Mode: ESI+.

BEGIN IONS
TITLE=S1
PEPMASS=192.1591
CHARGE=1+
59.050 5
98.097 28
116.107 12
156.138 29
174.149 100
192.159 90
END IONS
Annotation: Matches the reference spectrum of Triisopropanolamine. Formula C9H21NO3, ion [M+H]+, structure CC(O)CN(CC(C)O)CC(C)O. Stereochemistry is not determined. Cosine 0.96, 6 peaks. It comes off at 742 s. Energy setting: 35.
Fragment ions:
  59.050 C3H7O+ (loss of C6H15NO2)
  98.097 C6H12N+ (loss of C3H10O3)
  116.107 C6H14NO+ (loss of C3H8O2)
  156.138 C9H18NO+ (loss of 2 H2O)
  174.149 C9H20NO2+ (loss of H2O)
  192.159 C9H22NO3+ (precursor)

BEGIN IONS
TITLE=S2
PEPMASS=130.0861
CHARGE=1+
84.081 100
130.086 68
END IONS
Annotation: Ion C6H12NO2+, likely [M+H]+ of C6H11NO2; structure open. Likely class: Carboxylic acids and derivatives. Estimated probability 0.97. It comes off at 728 s. Energy setting: 35.
Fragment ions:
  84.081 C5H10N+ (loss of CH2O2)
  130.086 C6H12NO2+ (precursor)

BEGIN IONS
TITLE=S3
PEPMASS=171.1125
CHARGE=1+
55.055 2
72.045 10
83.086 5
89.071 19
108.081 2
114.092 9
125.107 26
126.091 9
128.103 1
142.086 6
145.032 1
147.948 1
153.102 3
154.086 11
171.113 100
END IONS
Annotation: Ion formula C8H15N2O2+; adduct and structure open. Estimated probability 0.99. It comes off at 704 s. Energy setting: 35.
Fragment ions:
  55.055 C4H7+ (loss of C4H8N2O2)
  72.045 C3H6NO+ (loss of C5H9NO)
  83.086 C6H11+ (loss of C2H4N2O2)
  89.071 C3H9N2O+ (loss of C5H6O)
  108.081 C7H10N+ (loss of CH5NO2)
  114.092 C6H12NO+ (loss of C2H3NO)
  125.107 C7H13N2+ (loss of CH2O2)
  126.091 C7H12NO+ (loss of CH3NO)
  142.086 C7H12NO2+ (loss of CH3N)
  153.102 C8H13N2O+ (loss of H2O)
  154.086 C8H12NO2+ (loss of NH3)
  171.113 C8H15N2O2+ (precursor)
Ranked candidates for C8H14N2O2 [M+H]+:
  1,5-diazecane-2,6-dione, O=C1CCCCNC(=O)CCN1: 10%
  other: 90%

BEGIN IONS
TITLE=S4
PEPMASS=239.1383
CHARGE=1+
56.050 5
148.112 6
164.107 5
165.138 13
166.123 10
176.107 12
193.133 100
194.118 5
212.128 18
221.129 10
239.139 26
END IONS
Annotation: Ion formula C12H19N2O3+; adduct and structure open. Likely class: Carboxylic acids and derivatives. Estimated probability 0.98. It comes off at 745 s. Energy setting: 35.
Fragment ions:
  56.050 C3H6N+ (loss of C9H13NO3)
  148.112 C10H14N+ (loss of C2H5NO3)
  164.107 C10H14NO+ (loss of C2H5NO2)
  165.138 C10H17N2+ (loss of C2H2O3)
  166.123 C10H16NO+ (loss of C2H3NO2)
  176.107 C11H14NO+ (loss of CH5NO2)
  193.133 C11H17N2O+ (loss of CH2O2)
  194.118 C11H16NO2+ (loss of CH3NO)
  212.128 C11H18NO3+ (loss of HCN)
  221.129 C12H17N2O2+ (loss of H2O)
  239.139 C12H19N2O3+ (precursor)
Ranked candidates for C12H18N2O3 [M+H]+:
  O=C(O)C1C2CNCC(C2)C2CCCC(=O)N21: 4%
  2-amino-6-(2-formyl-5-methylpyrrol-1-yl)hexanoic acid, Cc1ccc(C=O)n1CCCCC(N)C(=O)O (in silico): 4%
  O=C(O)C1CC2(CN1)CC1(CCCC1)NC2=O: 3%
  other: 89%

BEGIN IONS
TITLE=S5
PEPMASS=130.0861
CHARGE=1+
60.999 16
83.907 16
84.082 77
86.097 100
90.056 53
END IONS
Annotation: Ion formula C6H12NO2+; adduct and structure open. Estimated probability 0.99. It comes off at 728 s. Energy setting: 35.
Fragment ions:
  84.082 C5H10N+ (loss of CH2O2)
  86.097 C5H12N+ (loss of CO2)
  90.056 C3H8NO2+ (loss of C3H4)
Ranked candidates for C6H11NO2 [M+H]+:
  2-(prop-1-en-2-ylamino)propanoic acid, C=C(C)NC(C)C(=O)O: 6%
  4,4,5-trimethyl-1,3-oxazolidin-2-one, CC1OC(=O)NC1(C)C: 4%
  other: 90%

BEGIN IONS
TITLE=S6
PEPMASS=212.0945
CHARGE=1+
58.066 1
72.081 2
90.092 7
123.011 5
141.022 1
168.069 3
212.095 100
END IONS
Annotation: Ion formula C7H18NO4S+; adduct and structure open. Likely class: Organic sulfonic acids and derivatives. Estimated probability 1.00. It comes off at 722 s. Energy setting: 35.
Fragment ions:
  58.066 C3H8N+ (loss of C4H10O4S)
  72.081 C4H10N+ (loss of C3H8O4S)
  90.092 C4H12NO+ (loss of C3H6O3S)
  123.011 C3H7O3S+ (loss of C4H11NO)
  141.022 C3H9O4S+ (loss of C4H9N)
  168.069 C5H14NO3S+ (loss of C2H4O)
  212.095 C7H18NO4S+ (precursor)

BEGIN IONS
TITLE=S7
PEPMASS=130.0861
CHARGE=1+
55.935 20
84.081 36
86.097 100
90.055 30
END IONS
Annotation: Ion formula C6H12NO2+; adduct and structure open. Estimated probability 0.99. It comes off at 731 s. Energy setting: 35.
Fragment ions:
  84.081 C5H10N+ (loss of CH2O2)
  86.097 C5H12N+ (loss of CO2)
  90.055 C3H8NO2+ (loss of C3H4)

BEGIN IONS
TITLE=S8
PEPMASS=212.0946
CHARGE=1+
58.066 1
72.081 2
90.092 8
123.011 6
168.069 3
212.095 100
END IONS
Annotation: Ion formula C7H18NO4S+; adduct and structure open. Likely class: Organic sulfonic acids and derivatives. Estimated probability 1.00. It comes off at 745 s. Energy setting: 35.
Fragment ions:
  58.066 C3H8N+ (loss of C4H10O4S)
  72.081 C4H10N+ (loss of C3H8O4S)
  90.092 C4H12NO+ (loss of C3H6O3S)
  123.011 C3H7O3S+ (loss of C4H11NO)
  168.069 C5H14NO3S+ (loss of C2H4O)
  212.095 C7H18NO4S+ (precursor)

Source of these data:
Source: Mus musculus
Acquired on: Thermo Q Exactive Orbitrap
This injection: genotype: wild type dam; treatment: 13C-glucose infusion of dam for 3 hours; health: normal pregnancy (euglycemic); material: maternal serum; time: embryonic day 10; chromatography: HILIC; SeQuant ZIC-HILIC (150 x 2.1mm,5um)
Title: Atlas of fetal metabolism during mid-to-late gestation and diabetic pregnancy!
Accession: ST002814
